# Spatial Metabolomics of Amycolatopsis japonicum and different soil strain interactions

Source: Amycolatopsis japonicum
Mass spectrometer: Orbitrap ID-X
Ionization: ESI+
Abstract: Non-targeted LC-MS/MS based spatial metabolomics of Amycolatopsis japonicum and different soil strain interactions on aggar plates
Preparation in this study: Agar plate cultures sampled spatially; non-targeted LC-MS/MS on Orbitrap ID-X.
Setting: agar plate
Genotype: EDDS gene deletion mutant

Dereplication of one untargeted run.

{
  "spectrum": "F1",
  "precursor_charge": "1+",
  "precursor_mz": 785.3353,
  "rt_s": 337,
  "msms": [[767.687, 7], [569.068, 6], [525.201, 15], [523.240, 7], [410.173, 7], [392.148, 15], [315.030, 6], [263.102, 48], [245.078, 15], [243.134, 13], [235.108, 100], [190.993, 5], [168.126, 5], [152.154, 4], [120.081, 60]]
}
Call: No confident match or formula.

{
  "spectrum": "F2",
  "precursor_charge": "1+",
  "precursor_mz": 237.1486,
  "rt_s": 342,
  "msms": [[237.149, 16, "precursor"], [167.070, 33, "C9H11O3+ loss of C5H10"], [163.148, 19, "C12H19+ loss of C2H2O3"], [155.070, 19, "C8H11O3+ loss of C6H10"], [153.054, 17, "C8H9O3+ loss of C6H12"], [139.075, 12, "C8H11O2+ loss of C6H10O"], [135.117, 12, "C10H15+ loss of C4H6O3"], [125.096, 14, "C8H13O+ loss of C6H8O2"], [125.059, 48, "C7H9O2+ loss of C7H12O"], [107.085, 24, "C8H11+ loss of C6H10O3"], [97.064, 44, "C6H9O+ loss of C8H12O2"], [95.085, 14, "C7H11+ loss of C7H10O3"], [93.070, 13, "C7H9+ loss of C7H12O3"], [83.085, 21, "C6H11+ loss of C8H10O3"], [83.049, 12, "C5H7O+ loss of C9H14O2"], [83.012, 17, "C4H3O2+ loss of C10H18O"], [81.070, 15, "C6H9+ loss of C8H12O3"], [79.054, 14, "C6H7+ loss of C8H14O3"], [69.070, 16, "C5H9+ loss of C9H12O3"], [67.054, 12, "C5H7+ loss of C9H14O3"], [55.934, 28], [55.054, 100, "C4H7+ loss of C10H14O3"]]
}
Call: Ion formula C14H21O3+; adduct and structure open. (p = 1.00)

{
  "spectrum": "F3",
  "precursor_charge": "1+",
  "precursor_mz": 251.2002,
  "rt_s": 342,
  "msms": [[149.132, 4, "C11H17+ loss of C5H10O2"], [139.097, 4], [135.116, 7, "C10H15+ loss of C6H12O2"], [133.101, 5, "C10H13+ loss of C6H14O2"], [131.085, 4, "C10H11+ loss of C6H16O2"], [123.116, 10, "C9H15+ loss of C7H12O2"], [121.101, 13, "C9H13+ loss of C7H14O2"], [119.085, 5, "C9H11+ loss of C7H16O2"], [109.101, 49, "C8H13+ loss of C8H14O2"], [107.085, 13, "C8H11+ loss of C8H16O2"], [97.101, 4, "C7H13+ loss of C9H14O2"], [97.064, 4, "C6H9O+ loss of C10H18O"], [95.085, 100, "C7H11+ loss of C9H16O2"], [93.070, 23, "C7H9+ loss of C9H18O2"], [91.054, 5, "C7H7+ loss of C9H20O2"], [85.064, 5, "C5H9O+ loss of C11H18O"], [83.085, 8, "C6H11+ loss of C10H16O2"], [81.070, 83, "C6H9+ loss of C10H18O2"], [79.054, 17, "C6H7+ loss of C10H20O2"], [69.070, 10, "C5H9+ loss of C11H18O2"], [67.054, 79, "C5H7+ loss of C11H20O2"], [55.054, 19, "C4H7+ loss of C12H20O2"]]
}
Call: Ion formula C16H27O2+; adduct and structure open. Likely class: Fatty Acyls. (p = 1.00)

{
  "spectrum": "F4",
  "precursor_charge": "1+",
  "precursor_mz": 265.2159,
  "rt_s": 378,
  "msms": [[149.132, 4, "C11H17+ loss of C6H12O2"], [147.117, 5, "C11H15+ loss of C6H14O2"], [137.132, 4, "C10H17+ loss of C7H12O2"], [135.117, 8, "C10H15+ loss of C7H14O2"], [133.101, 7, "C10H13+ loss of C7H16O2"], [131.086, 4, "C10H11+ loss of C7H18O2"], [123.117, 17, "C9H15+ loss of C8H14O2"], [121.101, 15, "C9H13+ loss of C8H16O2"], [119.086, 5, "C9H11+ loss of C8H18O2"], [109.101, 57, "C8H13+ loss of C9H16O2"], [107.085, 17, "C8H11+ loss of C9H18O2"], [105.070, 6, "C8H9+ loss of C9H20O2"], [97.101, 6, "C7H13+ loss of C10H16O2"], [95.085, 87, "C7H11+ loss of C10H18O2"], [93.070, 23, "C7H9+ loss of C10H20O2"], [91.054, 7, "C7H7+ loss of C10H22O2"], [83.085, 8, "C6H11+ loss of C11H18O2"], [81.070, 100, "C6H9+ loss of C11H20O2"], [79.054, 17, "C6H7+ loss of C11H22O2"], [69.070, 17, "C5H9+ loss of C12H20O2"], [67.054, 85, "C5H7+ loss of C12H22O2"], [55.054, 22, "C4H7+"]]
}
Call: Ion formula C17H29O2+; adduct and structure open. Likely class: Fatty Acyls. (p = 1.00)

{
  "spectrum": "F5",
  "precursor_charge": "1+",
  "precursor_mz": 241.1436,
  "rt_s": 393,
  "msms": [[241.144, 100, "precursor"], [156.042, 24, "C7H8O4+•"], [131.086, 8, "C10H11+ loss of C3H10O4"], [121.101, 13, "C9H13+ loss of C4H8O4"], [111.044, 18, "C6H7O2+ loss of C7H14O2"], [109.065, 5, "C7H9O+ loss of C6H12O3"], [107.085, 23, "C8H11+ loss of C5H10O4"], [105.070, 6, "C8H9+ loss of C5H12O4"], [99.044, 8, "C5H7O2+ loss of C8H14O2"], [95.085, 63, "C7H11+ loss of C6H10O4"], [93.070, 24, "C7H9+ loss of C6H12O4"], [91.054, 13, "C7H7+ loss of C6H14O4"], [83.049, 10, "C5H7O+ loss of C8H14O3"], [83.013, 57, "C4H3O2+ loss of C9H18O2"], [81.070, 16, "C6H9+ loss of C7H12O4"], [79.054, 16, "C6H7+ loss of C7H14O4"], [69.070, 57, "C5H9+ loss of C8H12O4"], [69.033, 11, "C4H5O+ loss of C9H16O3"], [67.054, 23, "C5H7+ loss of C8H14O4"], [57.070, 6, "C4H9+ loss of C9H12O4"], [55.054, 28, "C4H7+ loss of C9H14O4"], [55.018, 8, "C3H3O+ loss of C10H18O3"]]
}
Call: Ion C13H21O4+, likely [M+H]+ of C13H20O4; structure open. (p = 1.00)

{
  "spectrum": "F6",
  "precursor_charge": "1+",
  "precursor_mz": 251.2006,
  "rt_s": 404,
  "msms": [[149.132, 5, "C11H17+ loss of C5H10O2"], [135.116, 8, "C10H15+ loss of C6H12O2"], [133.101, 10, "C10H13+ loss of C6H14O2"], [125.096, 5, "C8H13O+ loss of C8H14O"], [123.117, 7, "C9H15+ loss of C7H12O2"], [121.101, 12, "C9H13+ loss of C7H14O2"], [119.086, 6, "C9H11+ loss of C7H16O2"], [111.080, 5, "C7H11O+ loss of C9H16O"], [109.101, 35, "C8H13+ loss of C8H14O2"], [107.085, 12, "C8H11+ loss of C8H16O2"], [105.070, 6, "C8H9+ loss of C8H18O2"], [97.101, 7, "C7H13+ loss of C9H14O2"], [95.085, 100, "C7H11+ loss of C9H16O2"], [93.070, 25, "C7H9+ loss of C9H18O2"], [91.054, 7, "C7H7+ loss of C9H20O2"], [83.085, 10, "C6H11+ loss of C10H16O2"], [81.070, 90, "C6H9+ loss of C10H18O2"], [79.054, 19, "C6H7+ loss of C10H20O2"], [71.049, 5, "C4H7O+ loss of C12H20O"], [69.069, 8, "C5H9+ loss of C11H18O2"], [67.054, 53, "C5H7+ loss of C11H20O2"], [55.054, 22, "C4H7+ loss of C12H20O2"]]
}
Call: Ion formula C16H27O2+; adduct and structure open. Likely class: Fatty Acyls. (p = 1.00)

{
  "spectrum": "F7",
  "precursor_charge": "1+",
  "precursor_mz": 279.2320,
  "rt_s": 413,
  "msms": [[279.233, 8, "precursor"], [219.057, 27], [149.132, 7, "C11H17+ loss of C7H14O2"], [147.117, 10, "C11H15+ loss of C7H16O2"], [135.117, 17, "C10H15+ loss of C8H16O2"], [131.085, 7, "C10H11+ loss of C8H20O2"], [123.117, 19, "C9H15+ loss of C9H16O2"], [121.101, 22, "C9H13+ loss of C9H18O2"], [119.085, 10, "C9H11+ loss of C9H20O2"], [109.101, 46, "C8H13+ loss of C10H18O2"], [107.085, 23, "C8H11+ loss of C10H20O2"], [105.070, 10, "C8H9+ loss of C10H22O2"], [97.101, 6, "C7H13+ loss of C11H18O2"], [97.065, 6, "C6H9O+ loss of C12H22O"], [95.085, 92, "C7H11+ loss of C11H20O2"], [93.070, 33, "C7H9+ loss of C11H22O2"], [91.054, 10, "C7H7+ loss of C11H24O2"], [83.085, 8, "C6H11+ loss of C12H20O2"], [81.070, 100, "C6H9+ loss of C12H22O2"], [79.054, 24, "C6H7+"], [69.070, 29, "C5H9+"], [67.054, 88, "C5H7+"]]
}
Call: Ion formula C18H31O2+; adduct and structure open. (p = 1.00)

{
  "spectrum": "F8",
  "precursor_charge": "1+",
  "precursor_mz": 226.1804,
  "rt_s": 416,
  "msms": [[180.175, 37, "C12H22N+ loss of CH2O2"], [163.148, 24, "C12H19+ loss of CH5NO2"], [124.112, 10, "C8H14N+ loss of C5H10O2"], [121.101, 24, "C9H13+ loss of C4H11NO2"], [114.092, 9, "C6H12NO+ loss of C7H12O"], [111.080, 13, "C7H11O+ loss of C6H13NO"], [107.085, 32, "C8H11+ loss of C5H13NO2"], [100.075, 14, "C5H10NO+ loss of C8H14O"], [97.101, 26, "C7H13+ loss of C6H11NO2"], [97.065, 13, "C6H9O+ loss of C7H15NO"], [96.080, 9, "C6H10N+ loss of C7H14O2"], [95.085, 54, "C7H11+ loss of C6H13NO2"], [93.070, 39, "C7H9+ loss of C6H15NO2"], [86.060, 17], [83.085, 58, "C6H11+ loss of C7H13NO2"], [81.070, 70, "C6H9+ loss of C7H15NO2"], [79.054, 33, "C6H7+ loss of C7H17NO2"], [69.070, 43, "C5H9+ loss of C8H15NO2"], [67.054, 35, "C5H7+ loss of C8H17NO2"], [57.070, 40, "C4H9+ loss of C9H15NO2"], [55.054, 100, "C4H7+ loss of C9H17NO2"], [55.018, 10, "C3H3O+ loss of C10H21NO"]]
}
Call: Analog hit: FA 13:1;O2 | [M+H-H2O]+ | delta -0.9840 | +HN -O. That gives C13H24NO2+. Suggests O replaced by NH (such as acid to amide). The link is tentative.
